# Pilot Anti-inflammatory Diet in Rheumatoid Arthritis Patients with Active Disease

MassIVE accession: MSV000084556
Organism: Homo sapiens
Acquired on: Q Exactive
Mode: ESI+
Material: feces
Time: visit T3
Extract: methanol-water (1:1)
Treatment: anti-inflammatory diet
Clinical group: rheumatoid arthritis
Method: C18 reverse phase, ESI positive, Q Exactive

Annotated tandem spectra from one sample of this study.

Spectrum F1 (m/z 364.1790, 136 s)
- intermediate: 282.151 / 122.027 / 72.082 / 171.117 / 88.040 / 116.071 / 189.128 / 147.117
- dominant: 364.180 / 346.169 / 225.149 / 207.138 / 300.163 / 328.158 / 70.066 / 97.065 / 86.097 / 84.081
Best ion formula, uncertain: C16H30NO6S+. (p = 0.61).
Annotated peaks: 70.066 C4H8N+ | 72.082 C4H10N+ | 84.081 C5H10N+ | 86.097 C5H12N+ | 88.040 C3H6NO2+ | 97.065 C6H9O+ | 116.071 C5H10NO2+ | 122.027 C3H8NO2S+ | 147.117 C11H15+ | 171.117 C13H15+ (loss of C3H15NO6S) | 189.128 C13H17O+ (loss of C3H13NO5S) | 207.138 C13H19O2+ (loss of C3H11NO4S) | 225.149 C13H21O3+ (loss of C3H9NO3S) | 300.163 C15H26NO3S+ (loss of CH2O2 + H2O) | 328.158 C16H26NO4S+ (loss of 2 H2O) | 346.169 C16H28NO5S+ (loss of H2O) | 364.180 C16H30NO6S+ (precursor)

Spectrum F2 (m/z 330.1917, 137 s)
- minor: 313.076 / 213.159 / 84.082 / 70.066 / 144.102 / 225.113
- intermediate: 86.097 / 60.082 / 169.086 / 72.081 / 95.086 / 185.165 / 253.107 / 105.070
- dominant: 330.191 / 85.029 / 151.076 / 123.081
acylcarnitine; CAR 9:2;O2; C16H27NO6; [M+H]+. The places of the oxygens and of any double bond are not determined.
Annotated peaks: 60.082 C3H10N+ | 70.066 C4H8N+ | 72.081 C4H10N+ | 84.082 C5H10N+ | 85.029 C4H5O2+ | 86.097 C5H12N+ | 95.086 C7H11+ | 105.070 C8H9+ | 123.081 C8H11O+ | 144.102 C7H14NO2+ (loss of C9H14O4) | 151.076 C9H11O2+ (loss of C7H17NO4) | 169.086 C9H13O3+ (loss of C7H15NO3) | 225.113 C12H17O4+ (loss of C4H11NO2) | 253.107 C13H17O5+ (loss of C3H11NO) | 330.191 C16H28NO6+ (precursor)

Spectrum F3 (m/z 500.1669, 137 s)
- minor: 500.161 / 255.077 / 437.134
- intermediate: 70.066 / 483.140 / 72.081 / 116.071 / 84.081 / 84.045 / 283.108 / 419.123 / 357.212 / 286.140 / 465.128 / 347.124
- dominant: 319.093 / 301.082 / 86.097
The ion is best explained as C24H26N3O9+.
Annotated peaks: 70.066 C4H8N+ | 72.081 C4H10N+ | 84.045 C4H6NO+ | 84.081 C5H10N+ | 86.097 C5H12N+ | 116.071 C5H10NO2+ | 255.077 C14H11N2O3+ | 283.108 C16H15N2O3+ | 286.140 C12H20N3O5+ | 301.082 C15H13N2O5+ (loss of C9H13NO4) | 319.093 C15H15N2O6+ (loss of C9H11NO3) | 347.124 C17H19N2O6+ (loss of C7H7NO3) | 419.123 C20H21NO9+• | 437.134 C23H21N2O7+ (loss of CH5NO2) | 483.140 C24H23N2O9+ (loss of NH3)

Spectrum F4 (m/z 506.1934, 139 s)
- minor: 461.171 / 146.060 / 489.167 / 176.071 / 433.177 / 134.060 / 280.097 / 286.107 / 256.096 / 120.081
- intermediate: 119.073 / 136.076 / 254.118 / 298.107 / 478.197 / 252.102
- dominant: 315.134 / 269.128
Likely formula C27H27N3O7 ([M+H]+, ion C27H28N3O7+). Likely class: Carboxylic acids and derivatives. (p = 0.98).
Candidates for C27H27N3O7 [M+H]+, with the chance of each: NC1Cc2ccc(O)c(c2)Oc2ccc(cc2)CC(C(=O)O)NC(=O)C(Cc2ccc(O)cc2)NC1=O (in silico): 0.14 | NC1Cc2ccc(cc2)Oc2cc(ccc2O)CC(C(=O)O)N=C(O)C(Cc2ccc(O)cc2)N=C1O (in silico): 0.03 | not listed: 0.83
Annotated peaks: 119.073 C8H9N+• | 136.076 C8H10NO+ | 146.060 C9H8NO+ | 252.102 C16H14NO2+ | 254.118 C16H16NO2+ | 269.128 C16H17N2O2+ | 298.107 C17H16NO4+ | 315.134 C17H19N2O4+ (loss of C10H9NO3) | 461.171 C26H25N2O6+ (loss of CH3NO) | 478.197 C26H28N3O6+ (loss of CO) | 489.167 C27H25N2O7+ (loss of NH3)

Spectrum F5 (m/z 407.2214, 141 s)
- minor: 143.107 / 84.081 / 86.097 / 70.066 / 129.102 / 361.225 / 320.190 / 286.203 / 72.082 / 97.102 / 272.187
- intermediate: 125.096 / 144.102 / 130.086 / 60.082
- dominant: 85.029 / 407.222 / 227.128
Likely formula C18H34N2O6S ([M+H]+, ion C18H35N2O6S+). (p = 0.91).
Candidates for C18H34N2O6S [M+H]+, with the chance of each: CCCCCC(CC(=O)OC(CC(=O)[O-])C[N+](C)(C)C)SCC(N)C(=O)O (in silico): 0.19 | not listed: 0.81
Annotated peaks: 60.082 C3H10N+ | 84.081 C5H10N+ | 85.029 C4H5O2+ | 125.096 C8H13O+ | 130.086 C6H12NO2+ | 143.107 C8H15O2+ | 144.102 C7H14NO2+ | 227.128 C12H19O4+ (loss of C6H16N2O2S) | 407.222 C18H35N2O6S+ (precursor)
